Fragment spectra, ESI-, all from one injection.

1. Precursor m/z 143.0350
# Tall (> 33 %)
71.014 [C3H3O2- (loss of C3H4O2)],111.009 [C5H3O3- (loss of CH4O)]
# Medium (8–33 %)
59.014 [C2H3O2- (loss of C4H4O2)],67.019 [C4H3O- (loss of C2H4O3)],69.035 [C4H5O- (loss of C2H2O3)],85.030 [C4H5O2- (loss of C2H2O2)],87.009 [C3H3O3- (loss of C3H4O)],98.061,99.045 [C5H7O2- (loss of CO2)],102.056,112.988 [C4HO4- (loss of C2H6)],115.040 [C5H7O3- (loss of CO)],124.988,125.025 [C6H5O3- (loss of H2O)],143.035 [precursor]
# Short (≤ 8 %)
53.003 [C3HO- (loss of C3H6O3)],58.030,71.050 [C4H7O- (loss of C2O3)],72.009,72.993,73.029 [C3H5O2- (loss of C3H2O2)],81.035 [C5H5O- (loss of CH2O3)],83.014,88.040,96.993 [C4HO3- (loss of C2H6O)],97.030 [C5H5O2- (loss of CH2O2)],100.004,100.041,100.077,112.012,126.056,140.983
ID: Composition C6H7O4-; not identified further. Estimated probability 1.00. Energy setting: 27.5.

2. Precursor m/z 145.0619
# Tall (> 33 %)
102.056 [C4H8NO2- (loss of HNCO)],127.051 [C5H7N2O2- (loss of H2O)],128.035 [C5H6NO3- (loss of NH3)],145.062 [precursor]
# Medium (8–33 %)
74.025 [C2H4NO2- glycinate],84.045 [C4H6NO- (loss of CH3NO2)],109.041 [C5H5N2O- (loss of 2 H2O)],125.036
# Short (≤ 8 %)
58.030 [C2H4NO- (loss of C3H5NO2)],86.025 [C3H4NO2- (loss of C2H5NO)],101.072 [C4H9N2O- (loss of CO2)]
ID: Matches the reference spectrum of Glutamine. Formula C5H10N2O3, ion [M-H]-, structure N=C(O)CCC(N)C(=O)O. Class: Organic acids and derivatives > Carboxylic acids and derivatives. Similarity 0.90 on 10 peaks. Energy setting: 27.5.

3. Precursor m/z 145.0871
# Tall (> 33 %)
99.082 [C6H11O- (loss of CH2O2)],145.087 [precursor]
# Short (≤ 8 %)
100.085
ID: Composition C7H13O3-; not identified further. Estimated probability 1.00. Energy setting: 27.5.

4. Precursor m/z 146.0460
# Tall (> 33 %)
102.056 [C4H8NO2- (loss of CO2)],128.035 [C5H6NO3- (loss of H2O)]
# Medium (8–33 %)
146.046 [precursor]
# Short (≤ 8 %)
59.014,74.025 [C2H4NO2- glycinate]
ID: glutamic acid, C5H9NO4, [M-H]-, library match (level 2). SMILES NC(CCC(=O)O)C(=O)O. (Carboxylic acids and derivatives). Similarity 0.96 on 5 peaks. Energy setting: 27.5.

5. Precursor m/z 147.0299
# Tall (> 33 %)
57.035 [C3H5O- (loss of C2H2O4)],59.014 [C2H3O2- (loss of C3H4O3)],71.014 [C3H3O2- (loss of C2H4O3)],75.009 [C2H3O3- (loss of C3H4O2)],85.029 [C4H5O2- (loss of CH2O3)],87.009 [C3H3O3- (loss of C2H4O2)],99.009 [C4H3O3- (loss of CH4O2)],129.019 [C5H5O4- (loss of H2O)]
# Medium (8–33 %)
71.050,72.993 [C2HO3- (loss of C3H6O2)],73.029 [C3H5O2- (loss of C2H2O3)],83.014 [C4H3O2- (loss of CH2O2 + H2O)],101.025 [C4H5O3- (loss of CH2O2)],103.040 [C4H7O3- (loss of CO2)],103.059,147.030 [precursor]
# Short (≤ 8 %)
54.011,56.904,89.024 [C3H5O3- (loss of C2H2O2)],101.061,129.039
ID: Composition C5H7O5-; not identified further. Estimated probability 1.00. Energy setting: 27.5.

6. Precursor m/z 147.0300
# Tall (> 33 %)
57.034 [C3H5O- (loss of C2H2O4)],85.029 [C4H5O2- (loss of CH2O3)],87.009 [C3H3O3- (loss of C2H4O2)],129.019 [C5H5O4- (loss of H2O)],147.030 [precursor]
# Medium (8–33 %)
59.014 [C2H3O2- (loss of C3H4O3)],71.014,99.009,101.024 [C4H5O3- (loss of CH2O2)],103.040 [C4H7O3- (loss of CO2)],103.059
# Short (≤ 8 %)
68.050,72.993,73.029,75.009,102.056
ID: Neutral formula C5H8O5 ([M-H]-); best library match Citramalic acid, SMILES CC(O)(CC(=O)O)C(=O)O. Could also be 3-Hydroxyglutaric acid (O=C(O)CC(O)CC(=O)O). Class: Lipids and lipid-like molecules > Fatty Acyls. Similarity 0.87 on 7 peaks. Energy setting: 27.5.

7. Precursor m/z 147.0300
# Tall (> 33 %)
57.034 [C3H5O- (loss of C2H2O4)],85.029 [C4H5O2- (loss of CH2O3)],87.009 [C3H3O3- (loss of C2H4O2)],129.019 [C5H5O4- (loss of H2O)],147.030 [precursor]
# Medium (8–33 %)
59.014 [C2H3O2- (loss of C3H4O3)],71.014,99.009,101.024 [C4H5O3- (loss of CH2O2)],103.040 [C4H7O3- (loss of CO2)],103.059
# Short (≤ 8 %)
68.050,72.993,73.029,75.009,102.056
ID: Citramalic acid, C5H8O5, [M-H]-, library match (level 2). SMILES CC(O)(CC(=O)O)C(=O)O The spectrum does not separate it from 3-Hydroxyglutaric acid (O=C(O)CC(O)CC(=O)O). (Lipids and lipid-like molecules > Fatty Acyls). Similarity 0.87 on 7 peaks. Energy setting: 27.5.

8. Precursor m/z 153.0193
# Tall (> 33 %)
153.019 [precursor]
# Medium (8–33 %)
109.030 [C6H5O2- (loss of CO2)]
# Short (≤ 8 %)
67.019 [C4H3O- (loss of C3H2O3)],69.035 [C4H5O- (loss of C3O3)],69.999,79.019 [C5H3O- (loss of C2H2O3)],81.035 [C5H5O- (loss of C2O3)],97.029 [C5H5O2- (loss of C2O2)],107.014,108.022 [C6H4O2-•],124.016 [C6H4O3-•],125.025 [C6H5O3- (loss of CO)]
ID: Composition C7H5O4-; not identified further. Likely class: Phenols. Estimated probability 1.00. Energy setting: 27.5.

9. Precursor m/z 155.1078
# Tall (> 33 %)
155.108 [precursor]
# Short (≤ 8 %)
55.019 [C3H3O-],83.014 [C4H3O2- (loss of C5H12)],96.960,98.001,111.009,111.082 [C7H11O- (loss of C2H4O)],114.056,127.931
ID: Ion C9H15O2-, likely [M-H]- of C9H16O2; structure open. Estimated probability 0.91. Energy setting: 27.5.

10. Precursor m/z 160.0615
# Tall (> 33 %)
88.040 [C3H6NO2- (loss of C3H4O2)]
# Medium (8–33 %)
84.045 [C4H6NO- (loss of C2H4O3)],98.061 [C5H8NO- (loss of CH2O3)],130.051 [C5H8NO3- (loss of CH2O)],160.061 [precursor]
# Short (≤ 8 %)
57.034 [C3H5O-],58.030,59.014 [C2H3O2-],71.014 [C3H3O2- (loss of C3H7NO2)],71.050,73.029 [C3H5O2- (loss of C3H5NO2)],74.025 [C2H4NO2- (loss of C4H6O2)],85.030,86.061,99.045,117.056,118.051 [C4H8NO3- (loss of C2H2O)]
ID: Ion C6H10NO4-, likely [M-H]- of C6H11NO4; structure open. Likely class: Carboxylic acids and derivatives. Estimated probability 0.99. Energy setting: 27.5.

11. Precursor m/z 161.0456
# Tall (> 33 %)
57.034 [C3H5O-],59.014 [C2H3O2-],99.045 [C5H7O2- (loss of CH2O3)],101.024 [C4H5O3- (loss of C2H4O2)]
# Medium (8–33 %)
71.014,71.050,73.029 [C3H5O2- (loss of C3H4O3)],85.029,117.056 [C5H9O3- (loss of CO2)],143.035,161.046 [precursor]
# Short (≤ 8 %)
83.014,87.045,115.040,131.035
ID: Formula C6H10O5, ion [M-H]-. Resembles Meglutol (CC(O)(CC(=O)O)CC(=O)O) but not peak for peak; possibly an isomer. Class: Lipids and lipid-like molecules > Fatty Acyls. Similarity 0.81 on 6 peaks. Energy setting: 27.5.

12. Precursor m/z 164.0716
# Tall (> 33 %)
72.009 [C2H2NO2- (loss of C7H8)],147.045 [C9H7O2- (loss of NH3)],164.072 [precursor]
# Short (≤ 8 %)
91.055 [C7H7- (loss of C2H3NO2)],103.055 [C8H7- (loss of CH3NO2)]
ID: Phenylalanine, NC(Cc1ccccc1)C(=O)O; C9H11NO2, [M-H]-. No standard was run. Likely class: Carboxylic acids and derivatives. Estimated probability 0.97. Energy setting: 27.5.
Possible structures for C9H11NO2 [M-H]- (probability): 97% Phenylalanine, NC(Cc1ccccc1)C(=O)O; 3% not listed

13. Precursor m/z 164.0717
# Tall (> 33 %)
72.009 [C2H2NO2- (loss of C7H8)],147.045 [C9H7O2- (loss of NH3)],164.072 [precursor]
# Medium (8–33 %)
121.030 [C7H5O2- (loss of C2H5N)]
# Short (≤ 8 %)
91.055 [C7H7- (loss of C2H3NO2)]
ID: Putatively Phenylalanine (C9H11NO2, [M-H]-): c1cccc(CC(N)C(=O)O)c1. Belongs to Organic acids and derivatives / Carboxylic acids and derivatives. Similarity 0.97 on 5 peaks. Energy setting: 27.5.

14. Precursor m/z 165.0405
# Tall (> 33 %)
75.009 [C2H3O3- (loss of C3H6O3)],87.009 [C3H3O3- (loss of C2H6O3)],105.019 [C3H5O4- (loss of C2H4O2)],165.040 [precursor]
# Medium (8–33 %)
59.014 [C2H3O2-],71.014 [C3H3O2- (loss of C2H6O4)],99.009 [C4H3O3- (loss of CH6O3)],147.030 [C5H7O5- (loss of H2O)]
# Short (≤ 8 %)
72.993 [C2HO3- (loss of C3H8O3)],89.024,101.024 [C4H5O3- (loss of CH2O2 + H2O)],117.019,129.020 [C5H5O4- (loss of 2 H2O)]
ID: Composition C5H9O6-; not identified further. Likely class: Organooxygen compounds. Estimated probability 1.00. Energy setting: 27.5.

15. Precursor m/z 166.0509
# Tall (> 33 %)
166.051 [precursor]
# Medium (8–33 %)
121.030 [C7H5O2- (loss of CH3NO)],136.053,151.027 [C7H5NO3-•]
# Short (≤ 8 %)
108.022,124.985,136.017,152.012
ID: Ion C8H8NO3-, likely [M-H]- of C8H9NO3; structure open. Likely class: Phenols. Estimated probability 1.00. Energy setting: 27.5.
Possible structures for C8H9NO3 [M-H]- (probability): 16% 4-ethyl-2-nitrophenol, CCc1ccc(O)c([N+](=O)[O-])c1; 84% not listed

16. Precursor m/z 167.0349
# Tall (> 33 %)
69.035 [C4H5O- (loss of C4H2O3)],79.019 [C5H3O- (loss of C3H4O3)],107.014,125.024 [C6H5O3- (loss of C2H2O)],135.009
# Medium (8–33 %)
97.030 [C5H5O2- (loss of C3H2O2)],167.035 [precursor]
# Short (≤ 8 %)
95.014,108.022,123.009,136.012,152.012
ID: Composition C8H7O4-; not identified further. Likely class: Benzene and substituted derivatives. Estimated probability 1.00. Energy setting: 27.5.

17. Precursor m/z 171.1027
# Tall (> 33 %)
171.103 [precursor]
# Short (≤ 8 %)
125.097 [C8H13O- (loss of CH2O2)],127.076 [C7H11O2- (loss of C2H4O)],127.113 [C8H15O- (loss of CO2)],153.092 [C9H13O2- (loss of H2O)]
ID: Composition C9H15O3-; not identified further. Estimated probability 1.00. Energy setting: 27.5.

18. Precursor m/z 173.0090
# Tall (> 33 %)
85.030 [C4H5O2- (loss of C2O4)],111.009 [C5H3O3- (loss of CH2O3)]
# Medium (8–33 %)
67.019 [C4H3O-],129.019 [C5H5O4- (loss of CO2)]
# Short (≤ 8 %)
57.034,131.083,154.999,173.009 [precursor]
ID: Ion C6H5O6-, likely [M-H]- of C6H6O6; structure open. Estimated probability 0.94. Energy setting: 27.5.
Possible structures for C6H6O6 [M-H]- (probability): 18% O=CC(O)C1OC(=O)C(O)=C1O; 4% 2-hydroxy-2-(hydroxymethyl)-1,3-dioxepine-4,7-dione, O=C1C=CC(=O)OC(O)(CO)O1; 78% not listed

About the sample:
Source given for the study: Ardisia japonica
Mass spectrometer: Q Exactive
Dataset: Reference metabolome of Ardisia japonica, several tissues, redundant spectra removed
